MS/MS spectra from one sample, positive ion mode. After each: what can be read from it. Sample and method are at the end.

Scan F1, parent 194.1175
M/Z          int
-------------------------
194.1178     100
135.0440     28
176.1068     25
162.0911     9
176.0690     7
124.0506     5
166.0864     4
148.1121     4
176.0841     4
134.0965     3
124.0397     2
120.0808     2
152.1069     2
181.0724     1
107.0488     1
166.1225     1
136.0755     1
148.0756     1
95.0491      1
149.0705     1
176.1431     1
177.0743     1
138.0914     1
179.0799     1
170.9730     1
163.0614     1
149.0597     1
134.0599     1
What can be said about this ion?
Ion formula C11H16NO2+; adduct and structure open. Elutes at 150 s.
Annotated peaks: m/z 194.1178 C11H16NO2+ (precursor) | m/z 176.1068 C11H14NO+ (loss of H2O) | m/z 176.0841 C11H12O2+• | m/z 166.1225 C10H16NO+ (loss of CO) | m/z 166.0864 C9H12NO2+ (loss of C2H4) | m/z 162.0911 C10H12NO+ (loss of CH4O) | m/z 152.1069 C9H14NO+ (loss of C2H2O) | m/z 148.1121 C10H14N+ (loss of CH2O2) | m/z 148.0756 C9H10NO+ (loss of C2H6O) | m/z 136.0755 C8H10NO+ (loss of C3H6O) | m/z 135.0440 C8H7O2+ (loss of C3H9N) | m/z 134.0965 C9H12N+ (loss of C2H4O2) | m/z 124.0397 C6H6NO2+ (loss of C5H10) | m/z 120.0808 C8H10N+ (loss of C3H6O2) | m/z 107.0488 C7H7O+ (loss of C4H9NO) | m/z 95.0491 C6H7O+ (loss of C5H9NO)

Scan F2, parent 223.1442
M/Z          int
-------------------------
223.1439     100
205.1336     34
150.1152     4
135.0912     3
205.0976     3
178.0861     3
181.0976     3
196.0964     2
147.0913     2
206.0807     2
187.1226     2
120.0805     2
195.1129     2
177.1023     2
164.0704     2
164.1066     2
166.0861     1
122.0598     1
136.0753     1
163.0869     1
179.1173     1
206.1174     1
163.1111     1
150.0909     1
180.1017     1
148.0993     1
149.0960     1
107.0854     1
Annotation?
Ion formula C12H19N2O2+; adduct and structure open. Elutes at 151 s.
Annotated peaks: m/z 223.1439 C12H19N2O2+ (precursor) | m/z 205.1336 C12H17N2O+ (loss of H2O) | m/z 195.1129 C10H15N2O2+ (loss of C2H4) | m/z 187.1226 C12H15N2+ (loss of 2 H2O) | m/z 181.0976 C9H13N2O2+ (loss of C3H6) | m/z 178.0861 C10H12NO2+ (loss of C2H7N) | m/z 177.1023 C10H13N2O+ (loss of C2H6O) | m/z 166.0861 C9H12NO2+ (loss of C3H7N) | m/z 164.1066 C10H14NO+ (loss of C2H5NO) | m/z 164.0704 C9H10NO2+ (loss of C3H9N) | m/z 150.1152 C9H14N2+• | m/z 147.0913 C9H11N2+ (loss of C3H8O2) | m/z 135.0912 C8H11N2+ (loss of C4H8O2) | m/z 122.0598 C7H8NO+ | m/z 120.0805 C8H10N+

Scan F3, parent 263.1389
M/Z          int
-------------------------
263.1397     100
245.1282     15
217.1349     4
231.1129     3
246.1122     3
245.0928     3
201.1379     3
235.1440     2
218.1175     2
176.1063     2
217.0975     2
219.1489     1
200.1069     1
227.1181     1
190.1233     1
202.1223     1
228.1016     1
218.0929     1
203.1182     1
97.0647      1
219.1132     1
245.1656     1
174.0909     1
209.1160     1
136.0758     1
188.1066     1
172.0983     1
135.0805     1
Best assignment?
Ion formula C14H19N2O3+; adduct and structure open. Elutes at 152 s.
Annotated peaks: m/z 263.1397 C14H19N2O3+ (precursor) | m/z 246.1122 C14H16NO3+ (loss of NH3) | m/z 245.1282 C14H17N2O2+ (loss of H2O) | m/z 235.1440 C13H19N2O2+ (loss of CO) | m/z 231.1129 C13H15N2O2+ (loss of CH4O) | m/z 228.1016 C14H14NO2+ (loss of H2O + NH3) | m/z 227.1181 C14H15N2O+ (loss of 2 H2O) | m/z 219.1489 C13H19N2O+ (loss of CO2) | m/z 219.1132 C12H15N2O2+ (loss of C2H4O) | m/z 218.1175 C13H16NO2+ (loss of CH3NO) | m/z 217.0975 C12H13N2O2+ (loss of C2H6O) | m/z 203.1182 C12H15N2O+ (loss of C2H4O2) | m/z 202.1223 C13H16NO+ (loss of CH3NO2) | m/z 201.1379 C13H17N2+ (loss of CH2O3) | m/z 200.1069 C13H14NO+ (loss of CH5NO2) | m/z 190.1233 C12H16NO+ (loss of C2H3NO2) | m/z 176.1063 C11H14NO+ (loss of C3H5NO2) | m/z 174.0909 C11H12NO+ (loss of C3H7NO2) | m/z 136.0758 C8H10NO+ | m/z 97.0647 C6H9O+

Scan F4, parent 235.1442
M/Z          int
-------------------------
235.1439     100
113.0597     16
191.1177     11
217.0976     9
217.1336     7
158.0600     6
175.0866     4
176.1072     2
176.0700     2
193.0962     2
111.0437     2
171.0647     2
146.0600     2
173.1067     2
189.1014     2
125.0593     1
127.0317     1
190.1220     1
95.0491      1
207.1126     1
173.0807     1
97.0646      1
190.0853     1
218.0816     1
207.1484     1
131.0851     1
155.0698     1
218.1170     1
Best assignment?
Ion formula C13H19N2O2+; adduct and structure open. Elutes at 153 s.
Annotated peaks: m/z 235.1439 C13H19N2O2+ (precursor) | m/z 218.1170 C13H16NO2+ (loss of NH3) | m/z 217.1336 C13H17N2O+ (loss of H2O) | m/z 207.1484 C12H19N2O+ (loss of CO) | m/z 207.1126 C11H15N2O2+ (loss of C2H4) | m/z 193.0962 C10H13N2O2+ (loss of C3H6) | m/z 191.1177 C11H15N2O+ (loss of C2H4O) | m/z 190.1220 C12H16NO+ (loss of CH3NO) | m/z 190.0853 C11H12NO2+ (loss of C2H7N) | m/z 189.1014 C11H13N2O+ (loss of C2H6O) | m/z 176.1072 C11H14NO+ (loss of C2H5NO) | m/z 176.0700 C10H10NO2+ (loss of C3H9N) | m/z 175.0866 C10H11N2O+ (loss of C3H8O) | m/z 173.1067 C11H13N2+ (loss of C2H6O2) | m/z 158.0600 C10H8NO+ (loss of C3H11NO) | m/z 146.0600 C9H8NO+ (loss of C4H11NO) | m/z 131.0851 C10H11+ | m/z 125.0593 C7H9O2+ | m/z 113.0597 C6H9O2+ | m/z 111.0437 C6H7O2+ | m/z 97.0646 C6H9O+ | m/z 95.0491 C6H7O+

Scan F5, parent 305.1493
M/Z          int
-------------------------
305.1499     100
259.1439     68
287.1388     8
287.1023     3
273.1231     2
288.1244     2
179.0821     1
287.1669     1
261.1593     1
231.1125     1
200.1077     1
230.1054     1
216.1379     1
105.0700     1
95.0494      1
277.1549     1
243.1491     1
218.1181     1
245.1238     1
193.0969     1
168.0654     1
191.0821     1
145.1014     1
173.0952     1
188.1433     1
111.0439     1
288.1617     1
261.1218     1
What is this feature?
Ion formula C16H21N2O4+; adduct and structure open. Elutes at 153 s.
Annotated peaks: m/z 305.1499 C16H21N2O4+ (precursor) | m/z 287.1388 C16H19N2O3+ (loss of H2O) | m/z 259.1439 C15H19N2O2+ (loss of CH2O2)
Structure candidates for C16H20N2O4 [M+H]+, most likely first: O=C1CC2OCC=C3CN4CCC5(C(=O)O)C(N1)C2C3CC45, p=6% | CCC1=C(C=C2NC(=O)C(CCC(=O)O)=C2C)NC(=O)C1C, p=5% | CCC1C(=O)NC(C=C2NC(=O)C(CCC(=O)O)=C2C)=C1C, p=4% | something else, p=85%

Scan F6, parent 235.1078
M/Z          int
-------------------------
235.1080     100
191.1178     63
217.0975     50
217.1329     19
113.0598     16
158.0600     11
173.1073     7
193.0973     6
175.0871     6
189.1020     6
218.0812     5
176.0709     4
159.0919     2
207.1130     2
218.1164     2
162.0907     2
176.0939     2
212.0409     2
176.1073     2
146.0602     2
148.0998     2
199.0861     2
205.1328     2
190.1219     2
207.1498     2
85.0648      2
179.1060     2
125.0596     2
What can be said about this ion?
Ion formula C12H15N2O3+; adduct and structure open. Elutes at 157 s.
Annotated peaks: m/z 235.1080 C12H15N2O3+ (precursor) | m/z 218.0812 C12H12NO3+ (loss of NH3) | m/z 217.0975 C12H13N2O2+ (loss of H2O) | m/z 193.0973 C10H13N2O2+ (loss of C2H2O) | m/z 191.1178 C11H15N2O+ (loss of CO2) | m/z 189.1020 C11H13N2O+ (loss of CH2O2) | m/z 176.0709 C10H10NO2+ (loss of C2H5NO) | m/z 175.0871 C10H11N2O+ (loss of C2H4O2) | m/z 173.1073 C11H13N2+ (loss of CH2O3) | m/z 158.0600 C10H8NO+ (loss of C2H7NO2) | m/z 113.0598 C6H9O2+

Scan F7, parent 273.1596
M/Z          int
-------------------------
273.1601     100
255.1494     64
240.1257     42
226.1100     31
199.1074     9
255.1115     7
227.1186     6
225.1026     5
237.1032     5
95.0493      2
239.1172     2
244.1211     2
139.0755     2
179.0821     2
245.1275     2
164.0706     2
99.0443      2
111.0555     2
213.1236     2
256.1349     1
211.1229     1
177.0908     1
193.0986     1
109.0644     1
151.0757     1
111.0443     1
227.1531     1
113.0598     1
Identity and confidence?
Likely formula C16H20N2O2 ([M+H]+, ion C16H21N2O2+). Elutes at 159 s.
Annotated peaks: m/z 273.1601 C16H21N2O2+ (precursor) | m/z 255.1494 C16H19N2O+ (loss of H2O) | m/z 240.1257 C15H16N2O+• | m/z 227.1186 C14H15N2O+ (loss of C2H6O) | m/z 226.1100 C14H14N2O+• | m/z 225.1026 C14H13N2O+ (loss of C2H8O)

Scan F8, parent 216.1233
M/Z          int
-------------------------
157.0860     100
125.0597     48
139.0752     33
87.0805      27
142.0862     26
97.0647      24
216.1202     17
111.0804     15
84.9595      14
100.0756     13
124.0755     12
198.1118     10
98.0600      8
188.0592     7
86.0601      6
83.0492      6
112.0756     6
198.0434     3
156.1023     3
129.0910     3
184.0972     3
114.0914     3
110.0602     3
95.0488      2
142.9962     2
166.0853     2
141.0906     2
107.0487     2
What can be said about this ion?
Ion formula C10H18NO4+; adduct and structure open. Elutes at 162 s.
Annotated peaks: m/z 198.1118 C10H16NO3+ (loss of H2O) | m/z 157.0860 C8H13O3+ (loss of C2H5NO) | m/z 142.0862 C7H12NO2+ (loss of C3H6O2) | m/z 139.0752 C8H11O2+ (loss of C2H7NO2) | m/z 125.0597 C7H9O2+ (loss of C3H9NO2) | m/z 124.0755 C7H10NO+ (loss of C3H8O3) | m/z 112.0756 C6H10NO+ | m/z 111.0804 C7H11O+ | m/z 100.0756 C5H10NO+ | m/z 98.0600 C5H8NO+ | m/z 97.0647 C6H9O+ | m/z 87.0805 C5H11O+ | m/z 86.0601 C4H8NO+ | m/z 83.0492 C5H7O+

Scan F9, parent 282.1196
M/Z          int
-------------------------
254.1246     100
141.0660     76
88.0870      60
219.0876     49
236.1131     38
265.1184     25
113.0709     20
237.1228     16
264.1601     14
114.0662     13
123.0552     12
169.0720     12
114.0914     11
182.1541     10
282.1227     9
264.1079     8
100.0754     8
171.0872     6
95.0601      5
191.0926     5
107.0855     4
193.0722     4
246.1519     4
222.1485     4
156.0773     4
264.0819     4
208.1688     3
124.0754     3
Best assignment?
Likely formula C11H15N5O4 ([M+H]+, ion C11H16N5O4+). Elutes at 163 s.
Annotated peaks: m/z 282.1227 C11H16N5O4+ (precursor) | m/z 254.1246 C10H16N5O3+ (loss of CO) | m/z 237.1228 C10H15N5O2+• | m/z 219.0876 C10H11N4O2+ (loss of CH5NO2) | m/z 193.0722 C8H9N4O2+ (loss of C3H7NO2) | m/z 191.0926 C9H11N4O+ (loss of C2H5NO3) | m/z 171.0872 C6H11N4O2+ | m/z 169.0720 C6H9N4O2+ | m/z 141.0660 C6H9N2O2+ | m/z 123.0552 C6H7N2O+ | m/z 114.0914 C6H12NO+ | m/z 114.0662 C4H8N3O+ | m/z 113.0709 C5H9N2O+ | m/z 107.0855 C8H11+ | m/z 100.0754 C5H10NO+ | m/z 95.0601 C5H7N2+ | m/z 88.0870 C3H10N3+

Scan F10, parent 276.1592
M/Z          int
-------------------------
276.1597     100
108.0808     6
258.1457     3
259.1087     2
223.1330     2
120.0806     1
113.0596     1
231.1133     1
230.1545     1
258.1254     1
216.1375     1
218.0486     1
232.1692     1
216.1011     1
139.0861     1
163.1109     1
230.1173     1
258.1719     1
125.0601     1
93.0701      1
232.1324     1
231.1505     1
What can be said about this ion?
Ion formula C16H22NO3+; adduct and structure open. Elutes at 165 s.
Annotated peaks: m/z 276.1597 C16H22NO3+ (precursor) | m/z 258.1254 C16H18O3+• | m/z 232.1692 C15H22NO+ (loss of CO2) | m/z 232.1324 C14H18NO2+ (loss of C2H4O) | m/z 230.1545 C15H20NO+ (loss of CH2O2) | m/z 230.1173 C14H16NO2+ (loss of C2H6O) | m/z 223.1330 C13H19O3+ (loss of C3H3N) | m/z 216.1375 C14H18NO+ (loss of C2H4O2) | m/z 216.1011 C13H14NO2+ (loss of C3H8O) | m/z 163.1109 C11H15O+ | m/z 125.0601 C7H9O2+ | m/z 120.0806 C8H10N+ | m/z 113.0596 C6H9O2+ | m/z 108.0808 C7H10N+ | m/z 93.0701 C7H9+
Structure candidates for C16H21NO3 [M+H]+, most likely first: Annotine, CC12CC34C5CCCN3CC=CC4(O)C1CC5OC2=O, p=13% | O=C1CC2=C(CCCN3CCC4=CCC(O)CC423)CO1, p=6% | Annotinine, CC1CC23C4CCCN2CC2OC2C13C1CC4OC1=O, p=4% | something else, p=77%

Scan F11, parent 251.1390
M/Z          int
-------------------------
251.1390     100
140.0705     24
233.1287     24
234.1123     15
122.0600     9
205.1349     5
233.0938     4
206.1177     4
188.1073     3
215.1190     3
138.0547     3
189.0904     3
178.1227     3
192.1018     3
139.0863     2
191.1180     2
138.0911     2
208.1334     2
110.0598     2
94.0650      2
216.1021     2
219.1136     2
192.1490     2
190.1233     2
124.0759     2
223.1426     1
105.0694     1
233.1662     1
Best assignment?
Likely formula C13H18N2O3 ([M+H]+, ion C13H19N2O3+). Elutes at 166 s.
Annotated peaks: m/z 251.1390 C13H19N2O3+ (precursor) | m/z 234.1123 C13H16NO3+ (loss of NH3) | m/z 233.1287 C13H17N2O2+ (loss of H2O) | m/z 219.1136 C12H15N2O2+ (loss of CH4O) | m/z 216.1021 C13H14NO2+ (loss of H2O + NH3) | m/z 208.1334 C12H18NO2+ (loss of HNCO) | m/z 206.1177 C12H16NO2+ (loss of CH3NO) | m/z 192.1018 C11H14NO2+ (loss of C2H5NO) | m/z 191.1180 C11H15N2O+ (loss of C2H4O2) | m/z 190.1233 C12H16NO+ (loss of CH3NO2) | m/z 189.0904 C12H13O2+ (loss of CH6N2O) | m/z 188.1073 C12H14NO+ (loss of CH5NO2) | m/z 178.1227 C11H16NO+ (loss of C2H3NO2) | m/z 140.0705 C7H10NO2+ | m/z 139.0863 C7H11N2O+ | m/z 138.0911 C8H12NO+ | m/z 138.0547 C7H8NO2+ | m/z 124.0759 C7H10NO+ | m/z 122.0600 C7H8NO+ | m/z 110.0598 C6H8NO+ | m/z 94.0650 C6H8N+

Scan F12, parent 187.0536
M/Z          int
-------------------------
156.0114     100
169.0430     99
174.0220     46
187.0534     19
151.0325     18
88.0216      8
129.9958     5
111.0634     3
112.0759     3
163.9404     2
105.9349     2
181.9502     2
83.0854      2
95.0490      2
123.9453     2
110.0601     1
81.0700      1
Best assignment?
Likely formula C7H10N2O2S ([M+H]+, ion C7H11N2O2S+). Class: Azoles. Elutes at 168 s.
Annotated peaks: m/z 187.0534 C7H11N2O2S+ (precursor) | m/z 169.0430 C7H9N2OS+ (loss of H2O) | m/z 156.0114 C6H6NO2S+ (loss of CH5N) | m/z 151.0325 C7H7N2S+ (loss of 2 H2O) | m/z 129.9958 C4H4NO2S+ (loss of C3H7N) | m/z 88.0216 C3H6NS+ (loss of C4H5NO2)
Structure candidates for C7H10N2O2S [M+H]+, most likely first: 2-(1-hydroxyethyl)-N-methyl-1,3-thiazole-4-carboxamide, CNC(=O)c1csc(C(C)O)n1, p=47% | something else, p=53%

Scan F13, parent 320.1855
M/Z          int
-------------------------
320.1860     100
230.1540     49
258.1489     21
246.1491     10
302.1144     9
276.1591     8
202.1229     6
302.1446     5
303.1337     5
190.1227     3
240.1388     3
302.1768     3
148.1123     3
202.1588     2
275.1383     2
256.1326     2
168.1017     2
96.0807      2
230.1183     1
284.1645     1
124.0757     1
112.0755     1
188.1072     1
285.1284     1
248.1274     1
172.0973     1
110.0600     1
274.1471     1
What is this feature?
Ion formula C18H26NO4+; adduct and structure open. Elutes at 169 s.
Annotated peaks: m/z 320.1860 C18H26NO4+ (precursor) | m/z 276.1591 C16H22NO3+ (loss of C2H4O) | m/z 258.1489 C16H20NO2+ (loss of C2H6O2) | m/z 256.1326 C16H18NO2+ (loss of C2H8O2) | m/z 246.1491 C15H20NO2+ (loss of C3H6O2) | m/z 240.1388 C16H18NO+ (loss of C2H8O3) | m/z 230.1540 C15H20NO+ (loss of C3H6O3) | m/z 202.1588 C14H20N+ | m/z 202.1229 C13H16NO+ | m/z 190.1227 C12H16NO+ | m/z 168.1017 C9H14NO2+ | m/z 148.1123 C10H14N+

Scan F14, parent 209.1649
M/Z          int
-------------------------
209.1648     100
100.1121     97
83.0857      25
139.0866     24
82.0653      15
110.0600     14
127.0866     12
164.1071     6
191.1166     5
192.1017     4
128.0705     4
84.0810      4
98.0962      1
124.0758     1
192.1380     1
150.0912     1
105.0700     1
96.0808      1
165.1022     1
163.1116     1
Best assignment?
Ion formula C12H21N2O+; adduct and structure open. Elutes at 171 s.
Annotated peaks: m/z 209.1648 C12H21N2O+ (precursor) | m/z 164.1071 C10H14NO+ (loss of C2H7N) | m/z 139.0866 C7H11N2O+ (loss of C5H10) | m/z 127.0866 C6H11N2O+ (loss of C6H10) | m/z 110.0600 C6H8NO+ (loss of C6H13N) | m/z 100.1121 C6H14N+ | m/z 83.0857 C6H11+ | m/z 82.0653 C5H8N+

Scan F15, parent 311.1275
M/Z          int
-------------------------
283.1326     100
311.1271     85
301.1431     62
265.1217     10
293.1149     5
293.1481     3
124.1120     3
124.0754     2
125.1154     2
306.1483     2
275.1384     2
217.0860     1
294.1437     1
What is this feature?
Ion formula C19H19O4+; adduct and structure open. Elutes at 174 s.
Annotated peaks: m/z 311.1271 C19H19O4+ (precursor) | m/z 283.1326 C18H19O3+ (loss of CO) | m/z 265.1217 C18H17O2+ (loss of CH2O2)

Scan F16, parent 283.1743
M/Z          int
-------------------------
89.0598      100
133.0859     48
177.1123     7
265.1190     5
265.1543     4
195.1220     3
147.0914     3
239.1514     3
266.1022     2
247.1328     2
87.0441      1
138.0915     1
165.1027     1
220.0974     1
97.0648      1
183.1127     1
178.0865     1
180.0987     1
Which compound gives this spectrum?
Putatively Hexaethylene glycol (C12H26O7, [M+H]+): OCCOCCOCCOCCOCCOCCO. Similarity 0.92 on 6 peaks. Elutes at 175 s.
Annotated peaks: m/z 195.1220 C8H19O5+ (*OCCOCCOCCOCCO) | m/z 177.1123 C8H17O4+ (*CCOCCOCCOCCO) | m/z 133.0859 C6H13O3+ (*CCOCCOCCO) | m/z 89.0598 C4H9O2+ (*CCOCCO) | m/z 87.0441 C4H7O2+

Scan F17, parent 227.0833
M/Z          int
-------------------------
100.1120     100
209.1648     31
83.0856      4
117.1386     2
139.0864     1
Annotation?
Unassigned. Elutes at 176 s.

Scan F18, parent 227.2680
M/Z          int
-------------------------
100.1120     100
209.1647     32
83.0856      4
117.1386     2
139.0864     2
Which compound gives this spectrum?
Unassigned. Elutes at 177 s.

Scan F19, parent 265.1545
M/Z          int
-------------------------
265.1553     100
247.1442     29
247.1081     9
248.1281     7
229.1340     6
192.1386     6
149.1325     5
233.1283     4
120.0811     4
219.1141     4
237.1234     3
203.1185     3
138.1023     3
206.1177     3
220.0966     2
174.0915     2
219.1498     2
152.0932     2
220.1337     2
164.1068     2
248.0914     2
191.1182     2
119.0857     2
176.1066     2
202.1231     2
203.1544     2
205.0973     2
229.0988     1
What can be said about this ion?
Ion formula C14H21N2O3+; adduct and structure open. Elutes at 178 s.
Annotated peaks: m/z 265.1553 C14H21N2O3+ (precursor) | m/z 248.1281 C14H18NO3+ (loss of NH3) | m/z 247.1442 C14H19N2O2+ (loss of H2O) | m/z 237.1234 C12H17N2O3+ (loss of C2H4) | m/z 233.1283 C13H17N2O2+ (loss of CH4O) | m/z 229.1340 C14H17N2O+ (loss of 2 H2O) | m/z 220.1337 C13H18NO2+ (loss of CH3NO) | m/z 220.0966 C12H14NO3+ (loss of C2H7N) | m/z 219.1498 C13H19N2O+ (loss of CH2O2) | m/z 206.1177 C12H16NO2+ (loss of C2H5NO) | m/z 205.0973 C11H13N2O2+ (loss of C3H8O) | m/z 203.1544 C13H19N2+ (loss of CH2O3) | m/z 203.1185 C12H15N2O+ (loss of C2H6O2) | m/z 202.1231 C13H16NO+ (loss of CH5NO2) | m/z 192.1386 C12H18NO+ (loss of C2H3NO2) | m/z 191.1182 C11H15N2O+ (loss of C3H6O2) | m/z 176.1066 C11H14NO+ (loss of C3H7NO2) | m/z 174.0915 C11H12NO+ (loss of C3H9NO2) | m/z 164.1068 C10H14NO+ | m/z 149.1325 C11H17+ | m/z 120.0811 C8H10N+ | m/z 119.0857 C9H11+

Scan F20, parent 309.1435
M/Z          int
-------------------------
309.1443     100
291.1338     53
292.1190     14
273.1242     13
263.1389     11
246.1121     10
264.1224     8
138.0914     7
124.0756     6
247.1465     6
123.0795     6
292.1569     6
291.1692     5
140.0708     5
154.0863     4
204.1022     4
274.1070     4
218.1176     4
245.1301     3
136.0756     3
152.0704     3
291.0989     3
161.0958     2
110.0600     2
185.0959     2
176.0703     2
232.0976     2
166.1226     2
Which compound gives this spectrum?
Ion formula C15H21N2O5+; adduct and structure open. Elutes at 179 s.
Annotated peaks: m/z 309.1443 C15H21N2O5+ (precursor) | m/z 291.1338 C15H19N2O4+ (loss of H2O) | m/z 274.1070 C15H16NO4+ (loss of H2O + NH3) | m/z 273.1242 C15H17N2O3+ (loss of 2 H2O) | m/z 264.1224 C14H18NO4+ (loss of CH3NO) | m/z 263.1389 C14H19N2O3+ (loss of CH2O2) | m/z 246.1121 C14H16NO3+ (loss of CH5NO2) | m/z 218.1176 C13H16NO2+ (loss of C2H5NO3) | m/z 204.1022 C12H14NO2+ | m/z 154.0863 C8H12NO2+ | m/z 152.0704 C8H10NO2+ | m/z 140.0708 C7H10NO2+ | m/z 138.0914 C8H12NO+ | m/z 136.0756 C8H10NO+ | m/z 124.0756 C7H10NO+ | m/z 123.0795 C8H11O+

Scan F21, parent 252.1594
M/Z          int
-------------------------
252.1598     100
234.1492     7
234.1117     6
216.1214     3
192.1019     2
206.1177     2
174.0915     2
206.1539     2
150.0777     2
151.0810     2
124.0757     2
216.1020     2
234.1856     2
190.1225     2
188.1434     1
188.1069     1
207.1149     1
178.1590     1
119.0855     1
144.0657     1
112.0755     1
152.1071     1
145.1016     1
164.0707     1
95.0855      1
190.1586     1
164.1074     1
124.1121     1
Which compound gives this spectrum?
Ion formula C14H22NO3+; adduct and structure open. Elutes at 182 s.
Annotated peaks: m/z 252.1598 C14H22NO3+ (precursor) | m/z 234.1492 C14H20NO2+ (loss of H2O) | m/z 206.1539 C13H20NO+ (loss of CH2O2) | m/z 206.1177 C12H16NO2+ (loss of C2H6O) | m/z 192.1019 C11H14NO2+ (loss of C3H8O) | m/z 190.1586 C13H20N+ (loss of CH2O3) | m/z 190.1225 C12H16NO+ (loss of C2H6O2) | m/z 188.1434 C13H18N+ (loss of CH2O2 + H2O) | m/z 188.1069 C12H14NO+ (loss of C2H8O2) | m/z 178.1590 C12H20N+ (loss of C2H2O3) | m/z 174.0915 C11H12NO+ (loss of C3H10O2) | m/z 164.1074 C10H14NO+ (loss of C4H8O2) | m/z 164.0707 C9H10NO2+ (loss of C5H12O) | m/z 152.1071 C9H14NO+ | m/z 145.1016 C11H13+ | m/z 144.0657 C6H10NO3+ | m/z 124.1121 C8H14N+ | m/z 124.0757 C7H10NO+ | m/z 119.0855 C9H11+ | m/z 112.0755 C6H10NO+ | m/z 95.0855 C7H11+

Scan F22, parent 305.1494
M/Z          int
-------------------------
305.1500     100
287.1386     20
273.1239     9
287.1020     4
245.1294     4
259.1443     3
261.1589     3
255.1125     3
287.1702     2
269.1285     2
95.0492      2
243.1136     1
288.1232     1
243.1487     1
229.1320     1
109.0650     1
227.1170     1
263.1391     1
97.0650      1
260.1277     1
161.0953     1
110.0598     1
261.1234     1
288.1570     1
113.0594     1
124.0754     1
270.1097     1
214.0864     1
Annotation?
Ion formula C16H21N2O4+; adduct and structure open. Elutes at 183 s.
Annotated peaks: m/z 305.1500 C16H21N2O4+ (precursor) | m/z 288.1232 C16H18NO4+ (loss of NH3) | m/z 287.1386 C16H19N2O3+ (loss of H2O) | m/z 273.1239 C15H17N2O3+ (loss of CH4O) | m/z 269.1285 C16H17N2O2+ (loss of 2 H2O) | m/z 263.1391 C14H19N2O3+ (loss of C2H2O) | m/z 261.1589 C15H21N2O2+ (loss of CO2) | m/z 261.1234 C14H17N2O3+ (loss of C2H4O) | m/z 260.1277 C15H18NO3+ (loss of CH3NO) | m/z 259.1443 C15H19N2O2+ (loss of CH2O2) | m/z 255.1125 C15H15N2O2+ (loss of CH6O2) | m/z 245.1294 C14H17N2O2+ (loss of C2H4O2) | m/z 243.1487 C15H19N2O+ (loss of CH2O3) | m/z 243.1136 C14H15N2O2+ (loss of C2H6O2) | m/z 227.1170 C14H15N2O+ (loss of C2H6O3) | m/z 214.0864 C13H12NO2+ (loss of C3H9NO2) | m/z 161.0953 C11H13O+ | m/z 124.0754 C7H10NO+ | m/z 113.0594 C6H9O2+ | m/z 110.0598 C6H8NO+ | m/z 109.0650 C7H9O+ | m/z 97.0650 C6H9O+ | m/z 95.0492 C6H7O+

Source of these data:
Source given for the study: environmental samples
MS platform: Q Exactive
Preparation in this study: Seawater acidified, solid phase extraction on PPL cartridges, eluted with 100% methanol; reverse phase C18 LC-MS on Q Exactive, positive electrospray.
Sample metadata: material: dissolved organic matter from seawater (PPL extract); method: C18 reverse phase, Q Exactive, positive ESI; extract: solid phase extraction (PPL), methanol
Project: Lab ETNP 2017 and 2018
Keywords: DOM, marine metabolomes
MassIVE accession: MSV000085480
